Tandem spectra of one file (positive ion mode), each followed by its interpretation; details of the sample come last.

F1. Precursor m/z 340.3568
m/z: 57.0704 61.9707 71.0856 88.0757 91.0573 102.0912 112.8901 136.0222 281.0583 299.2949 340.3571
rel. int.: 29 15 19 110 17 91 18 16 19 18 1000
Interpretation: Ion C22H46NO+, likely [M+H]+ of C22H45NO; structure open. Confidence 0.95. Retention 9.6 min.
Possible structures for C22H45NO [M+H]+ (probability): 0.10 Docosanamide, CCCCCCCCCCCCCCCCCCCCCC(N)=O; 0.07 4-octadecylmorpholine, CCCCCCCCCCCCCCCCCCN1CCOCC1; 0.83 something else
Peak assignments: 340.3571: precursor; 102.0912: C5H12NO+; 88.0757: C4H10NO+; 71.0856: C5H11+; 57.0704: C4H9+

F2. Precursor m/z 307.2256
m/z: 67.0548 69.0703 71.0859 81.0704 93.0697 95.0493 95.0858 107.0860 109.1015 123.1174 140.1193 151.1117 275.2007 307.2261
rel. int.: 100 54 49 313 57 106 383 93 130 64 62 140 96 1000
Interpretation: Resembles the [M+H-H2O]+ spectrum of FA 18:2;O methyl ester (m/z 293.2475); the precursor differs by +O -H2. Ion formula C19H31O3+. Treat the relationship as a lead only. Retention 7.0 min.
Peak assignments: 307.2261: precursor; 275.2007: C18H27O2+ loss of CH4O; 151.1117: C10H15O+; 123.1174: C9H15+; 109.1015: C8H13+; 107.0860: C8H11+; 95.0858: C7H11+; 95.0493: C6H7O+; 93.0697: C7H9+; 81.0704: C6H9+; 69.0703: C5H9+; 67.0548: C5H7+

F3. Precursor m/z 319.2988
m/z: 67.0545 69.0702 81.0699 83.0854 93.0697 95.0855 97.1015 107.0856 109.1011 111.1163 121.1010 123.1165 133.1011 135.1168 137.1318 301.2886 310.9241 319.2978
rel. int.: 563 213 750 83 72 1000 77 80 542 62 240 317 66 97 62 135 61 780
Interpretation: Composition C22H39O+; not identified further. Confidence 1.00. Retention 7.3 min.
Peak assignments: 319.2978: precursor; 301.2886: C22H37+ loss of H2O; 137.1318: C10H17+; 135.1168: C10H15+; 133.1011: C10H13+; 123.1165: C9H15+; 121.1010: C9H13+; 111.1163: C8H15+; 109.1011: C8H13+; 107.0856: C8H11+; 97.1015: C7H13+; 95.0855: C7H11+; 93.0697: C7H9+; 83.0854: C6H11+; 81.0699: C6H9+; 69.0702: C5H9+; 67.0545: C5H7+

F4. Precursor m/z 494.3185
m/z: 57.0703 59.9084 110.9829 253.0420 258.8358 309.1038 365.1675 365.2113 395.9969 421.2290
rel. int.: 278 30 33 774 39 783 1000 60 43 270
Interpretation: Unknown. Retention 9.5 min.

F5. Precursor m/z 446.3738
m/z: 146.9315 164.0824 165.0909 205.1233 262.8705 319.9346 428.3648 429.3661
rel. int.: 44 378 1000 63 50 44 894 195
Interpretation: Best formula C27H47N3O2 as [M+H]+; not identified further. Retention 8.8 min.
Peak assignments: 428.3648: C27H46N3O+ loss of H2O; 165.0909: C10H13O2+; 164.0824: C8H10N3O+

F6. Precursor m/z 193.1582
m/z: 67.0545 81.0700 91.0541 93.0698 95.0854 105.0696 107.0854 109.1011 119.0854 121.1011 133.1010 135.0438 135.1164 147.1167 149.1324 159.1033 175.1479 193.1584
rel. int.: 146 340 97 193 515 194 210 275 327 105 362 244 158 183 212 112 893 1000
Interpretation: Level 3: related to the [M+H-2H2O]+ ion of 12-Hydroxy lauric acid, O=C(O)CCCCCCCCCCCO, with +C (+12.0000 Da). That gives C13H21O+. The scaffold is a hypothesis. Retention 7.2 min.
Peak assignments: 193.1584: precursor; 175.1479: C13H19+ loss of H2O; 149.1324: C11H17+ loss of C2H4O; 147.1167: C11H15+ loss of C2H6O; 135.1164: C10H15+ loss of C3H6O; 133.1010: C10H13+ loss of C3H8O; 121.1011: C9H13+ loss of C4H8O; 119.0854: C9H11+ loss of C4H10O; 109.1011: C8H13+ loss of C5H8O; 107.0854: C8H11+ loss of C5H10O; 105.0696: C8H9+ loss of C5H12O; 95.0854: C7H11+ loss of C6H10O; 93.0698: C7H9+; 91.0541: C7H7+; 81.0700: C6H9+; 67.0545: C5H7+

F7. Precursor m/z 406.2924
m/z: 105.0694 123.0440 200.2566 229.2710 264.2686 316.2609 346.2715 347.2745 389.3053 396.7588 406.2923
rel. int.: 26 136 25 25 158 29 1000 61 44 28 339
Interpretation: Composition C22H41NNaO4+; not identified further. Confidence 0.95. Retention 7.5 min.
Peak assignments: 406.2923: precursor; 346.2715: C20H37NNaO2+ loss of C2H4O2; 264.2686: C18H34N+; 123.0440: C7H7O2+

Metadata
Species: Mus musculus
Mass spectrometer: Q Exactive
Study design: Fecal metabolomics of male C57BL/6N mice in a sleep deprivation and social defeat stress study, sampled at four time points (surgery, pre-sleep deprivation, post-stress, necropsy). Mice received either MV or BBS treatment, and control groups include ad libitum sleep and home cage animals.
Sample metadata: extract: methanol-water (1:1); strain: C57BL/6N; sleep: sleep deprivation; time: surgery; latitude and longitude as deposited: 42.06 N, 87.67 W; material: stool; method: C18 reverse phase, positive mode, Q Exactive; treatment: BBS (control)
Project: ONR Primary - Stool
Repository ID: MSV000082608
